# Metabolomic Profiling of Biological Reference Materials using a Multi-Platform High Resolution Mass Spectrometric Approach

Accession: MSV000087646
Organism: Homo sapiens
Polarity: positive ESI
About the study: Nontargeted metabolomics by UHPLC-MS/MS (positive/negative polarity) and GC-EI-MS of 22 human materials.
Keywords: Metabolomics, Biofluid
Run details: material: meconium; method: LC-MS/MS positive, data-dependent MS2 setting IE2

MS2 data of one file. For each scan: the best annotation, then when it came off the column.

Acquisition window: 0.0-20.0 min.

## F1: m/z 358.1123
136.075 | 0.14 [C8H10NO+]
158.044 | 0.13 [C6H8NO4+]
165.054 | 0.23 [C9H9O3+]
179.034 | 0.19 [C9H7O4+]
182.081 | 0.07 [C9H12NO3+]
294.097 | 0.44 [C14H16NO6+ (loss of CH2O2 + H2O)]
312.108 | 0.27 [C14H18NO7+ (loss of CH2O2)]
322.091 | 0.83 [C15H16NO7+ (loss of 2 H2O)]
340.102 | 1.00 [C15H18NO8+ (loss of H2O)]
358.113 | 0.33 [precursor]
## F2: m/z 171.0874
72.045 | 0.06 [C3H6NO+ (loss of C3H5N3O)]
83.085 | 0.02
89.071 | 0.16 [C3H9N2O+ (loss of C3H2N2O)]
155.056 | 0.03 [C5H7N4O2+ (loss of CH4)]
156.064 | 0.48 [C5H8N4O2+•]
171.087 | 1.00 [precursor]
## F3: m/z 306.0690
52.935 | 0.02
56.899 | 0.02
60.081 | 0.07 [C3H10N+]
85.028 | 0.25 [C4H5O2+]
145.049 | 0.16 [C6H9O4+]
221.878 | 0.03
229.070 | 0.06 [C10H13O6+ (loss of CN3Na)]
306.069 | 1.00 [precursor]
## F4: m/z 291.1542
84.081 | 0.53 [C5H10N+]
130.086 | 0.23 [C6H12NO2+]
147.113 | 0.22 [C6H15N2O2+]
166.122 | 0.19 [C10H16NO+]
209.129 | 0.20 [C11H17N2O2+ (loss of CH6O4)]
210.112 | 0.14 [C11H16NO3+ (loss of CH7NO3)]
228.122 | 0.20 [C11H18NO4+ (loss of CH5NO2)]
229.154 | 0.25 [C11H21N2O3+ (loss of CH2O3)]
273.144 | 0.24 [C12H21N2O5+ (loss of H2O)]
291.155 | 1.00 [precursor]
## F5: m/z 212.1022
125.071 | 0.18 [C6H9N2O+ (loss of C3H5NO2)]
153.066 | 0.22 [C7H9N2O2+ (loss of C2H5NO)]
195.076 | 1.00 [C9H11N2O3+ (loss of NH3)]
212.104 | 0.30 [precursor]
## F6: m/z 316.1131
76.039 | 0.22 [C2H6NO2+]
84.044 | 1.00 [C4H6NO+]
102.055 | 0.14 [C4H8NO2+]
129.066 | 0.12 [C5H9N2O2+]
167.081 | 0.25 [C8H11N2O2+]
187.071 | 0.45 [C7H11N2O4+]
195.076 | 0.84 [C9H11N2O3+]
213.087 | 0.75 [C9H13N2O4+]
223.071 | 0.14 [C10H11N2O4+ (loss of C2H7NO3)]
241.081 | 0.92 [C10H13N2O5+ (loss of C2H5NO2)]
## F7: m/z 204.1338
57.045 | 0.04 [C2H5N2+]
71.049 | 0.03 [C4H7O+]
71.060 | 0.04 [C3H7N2+]
88.076 | 0.01 [C4H10NO+]
117.054 | 0.02 [C5H9O3+ (loss of C3H9N3)]
126.055 | 0.01 [C6H8NO2+ (loss of C2H10N2O)]
134.081 | 0.15 [C5H12NO3+ (loss of C3H6N2)]
158.129 | 0.15 [C7H16N3O+ (loss of CH2O2)]
173.092 | 0.02 [C7H13N2O3+ (loss of CH5N)]
204.134 | 1.00 [precursor]
## F8: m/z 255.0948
142.047 | 0.48 [C4H9NNaO3+]
154.048 | 0.18 [C5H9NNaO3+]
165.065 | 0.02 [C8H9N2O2+ (loss of CH7NaO3)]
193.095 | 0.09 [C8H14N2NaO2+ (loss of CH2O3)]
209.001 | 0.02
227.011 | 0.02
237.085 | 0.04 [C9H14N2NaO4+ (loss of H2O)]
255.095 | 1.00 [precursor]

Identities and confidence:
F1 (358.1123): C15H20NO9+; most likely C15H19NO9 as [M+H]+. No structure assigned. Confidence 0.98. It comes off at 6.0 min.
Candidates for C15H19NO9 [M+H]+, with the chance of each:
O=C(O)C(Cc1ccc(O)cc1)NC(=O)C1OC(O)C(O)C(O)C1O (in silico): 16%
not listed: 84%
F2 (171.0874): The ion is C6H11N4O2+. Confidence 1.00. It comes off at 6.5 min.
F3 (306.0690): The ion is C11H13N3NaO6+. Class: Carboxylic acids and derivatives. Another ion of the same compound would help confirm this. It comes off at 6.1 min.
F4 (291.1542): C12H23N2O6+; most likely C12H22N2O6 as [M+H]+. No structure assigned. Class: Carboxylic acids and derivatives. It comes off at 5.8 min.
Candidates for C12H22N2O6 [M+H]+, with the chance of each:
CC(O)(CC(=O)O)CC(=O)NCCCCC(N)C(=O)O (in silico): 16%
CC(O)(CC(=O)O)CC(=O)NC(CCCCN)C(=O)O: 10%
not listed: 74%
F5 (212.1022): C9H14N3O3+; most likely C9H13N3O3 as [M+H]+. No structure assigned. It comes off at 6.3 min.
Candidates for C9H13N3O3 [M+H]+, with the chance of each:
NC(=O)CC1NC(=O)C2CCCN2C1=O (in silico): 21%
not listed: 79%
F6 (316.1131): The ion is C12H18N3O7+. Confidence 1.00. It comes off at 5.9 min.
Candidates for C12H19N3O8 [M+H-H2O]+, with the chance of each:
Glu-Glu-Gly, NC(CCC(=O)O)C(=O)NC(CCC(=O)O)C(=O)NCC(=O)O: 21%
not listed: 79%
F7 (204.1338): C8H18N3O3+; most likely C8H17N3O3 as [M+H]+. No structure assigned. It comes off at 6.0 min.
Candidates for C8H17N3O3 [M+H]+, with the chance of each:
CN=C(NC)NCCCC(O)C(=O)O (in silico): 22%
not listed: 78%
F8 (255.0948): C9H16N2NaO5+; most likely C9H16N2O5 as [M+Na]+. No structure assigned. Class: Carboxylic acids and derivatives. Confidence 0.98. It comes off at 6.2 min.
Candidates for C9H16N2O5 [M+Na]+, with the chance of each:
Hydroxyprolyl-Threonine, CC(O)C(NC(=O)C1CC(O)CN1)C(=O)O: 24%
2-[[(2S)-2-acetamidopropanoyl]amino]-3-hydroxybutanoic acid, CC(=O)NC(C)C(=O)NC(C(=O)O)C(C)O (in silico): 5%
not listed: 71%
